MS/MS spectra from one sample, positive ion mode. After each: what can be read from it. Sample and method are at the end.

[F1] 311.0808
high (above 33% of base peak)	108.045 [C6H6NO+] / 156.011 [C6H6NO2S+ (loss of C6H9N3O2)] / 156.077 [C6H10N3O2+ (loss of C6H5NO2S)] / 311.081 [C12H15N4O4S+ (precursor)]
mid (8-33%)	92.050 [C6H6N+] / 173.057 / 218.023 [C6H8N3O4S+ (loss of C6H7N)] / 218.252 / 245.103 [C12H13N4O2+ (loss of H2O2S)]
low (below 8%)	68.050 / 79.903 / 79.995 / 155.068 / 300.350 / 303.334
Assignment: Neutral formula C12H14N4O4S ([M+H]+); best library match Sulfadimethoxine, SMILES n1c(NS(=O)(=O)c2ccc(N)cc2)cc(OC)nc1OC. Compound class: Benzenoids / Benzene and substituted derivatives. RT = 137 s

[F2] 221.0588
high (above 33% of base peak)	186.090 [C10H10N4+•] / 221.059 [C10H10ClN4+ (precursor)]
mid (8-33%)	73.047 / 91.058 / 185.082 [C10H9N4+ (loss of HCl)]
low (below 8%)	107.061 / 108.068 / 169.064
Assignment: Likely formula C10H9ClN4 ([M+H]+, ion C10H10ClN4+). (p = 0.96). RT = 348 s.
Chance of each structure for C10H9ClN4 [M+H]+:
  4-N-(6-chloropyridazin-3-yl)benzene-1,4-diamine, Nc1ccc(Nc2ccc(Cl)nn2)cc1 (29%)
  4-N-(5-chloropyrimidin-2-yl)benzene-1,4-diamine, Nc1ccc(Nc2ncc(Cl)cn2)cc1 (4%)
  Nc1ccc(Nc2nccc(Cl)n2)cc1 (in silico) (3%)
  none of these (64%)

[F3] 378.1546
high (above 33% of base peak)	332.112 [C17H18NO6+ (loss of C2H6O)] / 350.123 [C17H20NO7+ (loss of C2H4)]
mid (8-33%)	194.118 [C11H16NO2+ (loss of C8H8O5)] / 219.877 / 272.091 [C15H14NO4+ (loss of C4H10O3)] / 290.101
low (below 8%)	74.097 / 170.081 [C8H12NO3+] / 201.116 / 245.106 / 273.099 [C12H17O7+ (loss of C7H7N)] / 303.146 / 378.150
Assignment: Ion formula probably C19H24NO7+. (p = 0.75). RT = 372 s

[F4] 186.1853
high (above 33% of base peak)	186.185 [C11H24NO+ (precursor)]
mid (8-33%)	57.070 [C4H9+ (loss of C7H15NO)] / 70.066 [C4H8N+ (loss of C7H16O)] / 116.071 / 130.123 [C7H16NO+ (loss of C4H8)]
low (below 8%)	51.023 [C4H3+ (loss of C7H21NO)] / 71.049 [C4H7O+ (loss of C7H17N)] / 72.045 [C3H6NO+ (loss of C8H18)] / 72.938 / 73.047 / 80.908 / 88.977 / 113.964 / 116.107 [C6H14NO+ (loss of C5H10)] / 131.974 / 176.986 / 181.029
Assignment: Likely formula C11H23NO ([M+H]+, ion C11H24NO+). (p = 0.93). RT = 118 s

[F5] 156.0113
high (above 33% of base peak)	92.050 [C6H6N+ (loss of O2S)] / 108.045 [C6H6NO+ (loss of OS)]
mid (8-33%)	65.039 [C5H5+ (loss of CHNO2S)] / 68.050 [C4H6N+ (loss of C2O2S)] / 110.060 / 150.969
low (below 8%)	69.034 / 70.959 / 78.034 / 79.019 [C5H3O+ (loss of CH3NOS)] / 80.050 [C5H6N+ (loss of CO2S)] / 96.045 / 111.985 / 120.056 / 132.959 / 156.011 [C6H6NO2S+ (precursor)]
Assignment: Composition C6H6NO2S+; not identified further. Likely class: Benzene and substituted derivatives. (p = 1.00). RT = 294 s

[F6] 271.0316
high (above 33% of base peak)	108.045 [C6H6NO+ (loss of C3H5N3OS2)] / 156.011 [C6H6NO2S+ (loss of C3H5N3S)]
mid (8-33%)	92.050 [C6H6N+ (loss of C3H5N3O2S2)]
low (below 8%)	68.050 [C4H6N+] / 110.060 [C6H8NO+ (loss of C3H3N3OS2)] / 116.028 [C3H6N3S+ (loss of C6H5NO2S)] / 271.032 [C9H11N4O2S2+ (precursor)]
Assignment: [M+H]+ of sulfamethizole (C9H10N4O2S2); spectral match. Cc1nnc(NS(=O)(=O)c2ccc(N)cc2)s1 Regioisomers cannot be ruled out by MS2. Compound class: Benzene and substituted derivatives. RT = 296 s

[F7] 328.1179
high (above 33% of base peak)	238.086 [C15H12NO2+ (loss of C3H6O3)] / 282.076 [C16H12NO4+ (loss of C2H6O)] / 310.107 [C18H16NO4+ (loss of H2O)]
mid (8-33%)	210.055 [C13H8NO2+ (loss of C5H10O3)] / 210.092 [C14H12NO+ (loss of C4H6O4)] / 212.108 [C14H14NO+ (loss of C4H4O4)] / 284.128 [C17H18NO3+ (loss of CO2)] / 328.117 [C18H18NO5+ (precursor)]
low (below 8%)	52.944 / 120.997 / 224.038 / 236.890 / 256.096
Assignment: Likely formula C18H17NO5 ([M+H]+, ion C18H18NO5+). (p = 0.97). RT = 239 s

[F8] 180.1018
high (above 33% of base peak)	152.107 [C9H14NO+ (loss of CO)] / 180.102 [C10H14NO2+ (precursor)]
mid (8-33%)	162.091 [C10H12NO+ (loss of H2O)]
low (below 8%)	82.065 / 108.081 [C7H10N+ (loss of C3H4O2)] / 124.076 [C7H10NO+ (loss of C3H4O)] / 124.112 [C8H14N+ (loss of C2O2)] / 134.096 [C9H12N+ (loss of CH2O2)] / 135.104 / 136.112 / 152.070 / 174.986
Assignment: Composition C10H14NO2+; not identified further. (p = 1.00). RT = 234 s

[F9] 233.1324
high (above 33% of base peak)	91.055 [C7H7+ (loss of C11H10)] / 105.070 [C8H9+ (loss of C10H8)] / 233.132 [C18H17+ (precursor)]
mid (8-33%)	117.070 [C9H9+ (loss of C9H8)] / 155.085 [C12H11+ (loss of C6H6)] / 191.085 [C15H11+ (loss of C3H6)] / 204.093 [C16H12+•] / 205.101 [C16H13+ (loss of C2H4)] / 218.109 [C17H14+•]
low (below 8%)	129.070 [C10H9+ (loss of C8H8)] / 141.070 / 178.078 [C14H10+•] / 179.086 / 192.093 / 203.085 [C16H11+ (loss of C2H6)] / 231.117
Assignment: Composition C18H17+; not identified further. (p = 1.00). RT = 447 s

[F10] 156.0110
high (above 33% of base peak)	92.050 [C6H6N+ (loss of O2S)] / 108.045 [C6H6NO+ (loss of OS)]
mid (8-33%)	65.039 [C5H5+ (loss of CHNO2S)] / 68.050 [C4H6N+ (loss of C2O2S)] / 110.060 / 132.959 / 150.969
low (below 8%)	70.958 / 78.034 / 79.018 [C5H3O+ (loss of CH3NOS)] / 80.050 / 96.045 / 100.112 / 111.985 / 120.056 / 156.012 [C6H6NO2S+ (precursor)]
Assignment: Composition C6H6NO2S+; not identified further. Likely class: Benzene and substituted derivatives. (p = 1.00). RT = 350 s

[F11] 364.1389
high (above 33% of base peak)	178.086 [C10H12NO2+ (loss of C8H10O5)] / 188.107 [C12H14NO+ (loss of C6H8O6)] / 228.065 [C13H10NO3+ (loss of C5H12O4)] / 256.096 [C12H16O6+•] / 274.108 [C15H16NO4+ (loss of C3H6O3)] / 318.097 [C16H16NO6+ (loss of C2H6O)]
mid (8-33%)	74.097 [C4H12N+] / 180.102 [C10H14NO2+ (loss of C8H8O5)] / 206.118 [C12H16NO2+ (loss of C6H6O5)] / 212.107 [C14H14NO+ (loss of C4H8O6)] / 228.102 [C14H14NO2+ (loss of C4H8O5)] / 246.076 [C13H12NO4+ (loss of C5H10O3)] / 284.127 / 300.086 [C16H14NO5+ (loss of C2H8O2)] / 336.106
low (below 8%)	81.868 / 120.981 / 131.167 / 164.108 [C10H14NO+] / 179.095 / 224.045 / 272.092 [C15H14NO4+ (loss of C3H8O3)] / 346.128 [C18H20NO6+ (loss of H2O)] / 364.136 [C18H22NO7+ (precursor)]
Assignment: Likely formula C18H21NO7 ([M+H]+, ion C18H22NO7+). (p = 0.93). RT = 261 s

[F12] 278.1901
high (above 33% of base peak)	91.055 [C7H7+ benzyl/tropylium] / 105.070 [C8H9+ (loss of C12H15N)] / 117.070 [C9H9+ (loss of C11H15N)] / 233.132 [C18H17+ (loss of C2H7N)] / 278.190 [C20H24N+ (precursor)]
mid (8-33%)	84.081 [C5H10N+ (loss of C15H14)] / 155.086 [C12H11+ (loss of C8H13N)] / 191.086 [C15H11+ (loss of C5H13N)] / 205.101 [C16H13+ (loss of C4H11N)] / 218.109 [C17H14+•]
low (below 8%)	58.066 [C3H8N+ dimethyliminium] / 129.070 [C10H9+ (loss of C10H15N)] / 141.070 [C11H9+ (loss of C9H15N)] / 178.078 / 179.086 [C14H11+ (loss of C6H13N)] / 192.093 / 193.101 [C15H13+ (loss of C5H11N)] / 203.085 / 204.093 / 207.117 [C16H15+ (loss of C4H9N)]
Assignment: Putatively Amitriptyline (C20H23N, [M+H]+): C(C=C1c2ccccc2CCc2ccccc21)CN(C)C A positional isomer or stereoisomer could give the same spectrum. Class: Benzenoids / Dibenzocycloheptenes. RT = 448 s

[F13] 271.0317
high (above 33% of base peak)	108.045 [C6H6NO+ (loss of C3H5N3OS2)] / 156.011 [C6H6NO2S+ (loss of C3H5N3S)]
mid (8-33%)	92.050 [C6H6N+ (loss of C3H5N3O2S2)]
low (below 8%)	68.050 [C4H6N+] / 110.060 [C6H8NO+ (loss of C3H3N3OS2)] / 116.028 [C3H6N3S+ (loss of C6H5NO2S)] / 130.855 / 158.942 / 220.868 / 220.889 / 229.004 / 266.119 / 271.031 [C9H11N4O2S2+ (precursor)]
Assignment: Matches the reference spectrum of sulfamethizole. Formula C9H10N4O2S2, ion [M+H]+, structure Cc1nnc(NS(=O)(=O)c2ccc(N)cc2)s1. (Benzene and substituted derivatives). RT = 88 s

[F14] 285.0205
high (above 33% of base peak)	108.045 [C6H6NO+ (loss of C4H4ClN3OS)] / 156.011 [C6H6NO2S+ (loss of C4H4ClN3)]
mid (8-33%)	92.050 [C6H6N+ (loss of C4H4ClN3O2S)]
low (below 8%)	68.050 [C4H6N+] / 110.060 [C6H8NO+ (loss of C4H2ClN3OS)] / 130.017 [C4H5ClN3+ (loss of C6H5NO2S)] / 285.021 [C10H10ClN4O2S+ (precursor)]
Assignment: C10H9ClN4O2S, seen as [M+H]+. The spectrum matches Sulfachloropyridazine, c1cc(S(=O)(=O)Nc2ccc(Cl)nn2)ccc1N (MSI level 2). Regioisomers cannot be ruled out by MS2. Compound class: Benzene and substituted derivatives. RT = 346 s

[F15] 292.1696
high (above 33% of base peak)	58.066 [C3H8N+] / 84.081 [C5H10N+] / 91.055 [C7H7+] / 219.117 [C17H15+ (loss of C3H7NO)] / 229.101 [C18H13+ (loss of C2H9NO)] / 292.170 [C20H22NO+ (precursor)]
mid (8-33%)	178.077 [C14H10+•] / 191.085 [C15H11+ (loss of C5H11NO)] / 203.085 / 204.093 / 221.849 / 247.112 [C18H15O+ (loss of C2H7N)] / 274.160 [C20H20N+ (loss of H2O)]
low (below 8%)	66.970 / 74.097 [C4H12N+] / 141.070 [C11H9+ (loss of C9H13NO)] / 146.120 / 170.918 / 174.849 / 219.080 / 228.094
Assignment: Likely formula C20H21NO ([M+H]+, ion C20H22NO+). Likely class: Dibenzocycloheptenes. (p = 0.91). RT = 383 s.
Chance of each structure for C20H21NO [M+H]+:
  CN(C)CCC=C1c2ccccc2C2OC2c2ccccc21 (24%)
  CN(C)CCC=C1c2ccccc2CC(=O)c2ccccc21 (in silico) (14%)
  none of these (62%)

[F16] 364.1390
high (above 33% of base peak)	176.108 [C11H14NO+ (loss of C7H8O6)] / 222.113 [C12H16NO3+ (loss of C6H6O4)] / 364.139 [C18H22NO7+ (precursor)]
mid (8-33%)	74.097 / 204.102 [C12H14NO2+ (loss of C6H8O5)] / 216.103 [C13H14NO2+ (loss of C5H8O5)] / 250.108 [C13H16NO4+ (loss of C5H6O3)]
low (below 8%)	137.112 / 194.082 [C10H12NO3+ (loss of C8H10O4)] / 224.066 / 291.804
Assignment: Precursor ion composition C18H22NO7+; no structure assigned. RT = 404 s

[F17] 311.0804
high (above 33% of base peak)	108.045 [C6H6NO+] / 156.011 [C6H6NO2S+ (loss of C6H9N3O2)] / 156.077 [C6H10N3O2+ (loss of C6H5NO2S)] / 311.080 [C12H15N4O4S+ (precursor)]
mid (8-33%)	92.050 [C6H6N+] / 218.023 [C6H8N3O4S+ (loss of C6H7N)] / 245.103 [C12H13N4O2+ (loss of H2O2S)]
low (below 8%)	68.050 / 110.060 [C6H8NO+] / 127.050 [C5H7N2O2+ (loss of C7H8N2O2S)] / 154.061 [C6H8N3O2+ (loss of C6H7NO2S)] / 155.069 / 173.058 / 230.080
Assignment: [M+H]+ of Sulfadimethoxine (C12H14N4O4S); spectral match. COc1cc(NS(=O)(=O)c2ccc(N)cc2)nc(OC)n1 Could also be Sulfadoxine (COc1ncnc(NS(=O)(=O)c2ccc(N)cc2)c1OC). Belongs to Benzenoids > Benzene and substituted derivatives. RT = 438 s

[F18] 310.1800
high (above 33% of base peak)	131.049 [C9H7O+ (loss of C11H17NO)] / 209.096 [C15H13O+ (loss of C5H11NO)]
mid (8-33%)	103.055 [C8H7+] / 219.031
low (below 8%)	59.050 [C3H7O+] / 152.809 / 170.983 / 199.903 / 209.118 / 238.085 / 282.074
Assignment: Composition C20H24NO2+; not identified further. (p = 1.00). RT = 374 s

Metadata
MS platform: Q Exactive HF
Preparation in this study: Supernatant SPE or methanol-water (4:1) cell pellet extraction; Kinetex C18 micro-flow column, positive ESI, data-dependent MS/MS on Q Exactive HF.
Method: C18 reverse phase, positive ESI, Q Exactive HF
Run type: pooled QC
Study: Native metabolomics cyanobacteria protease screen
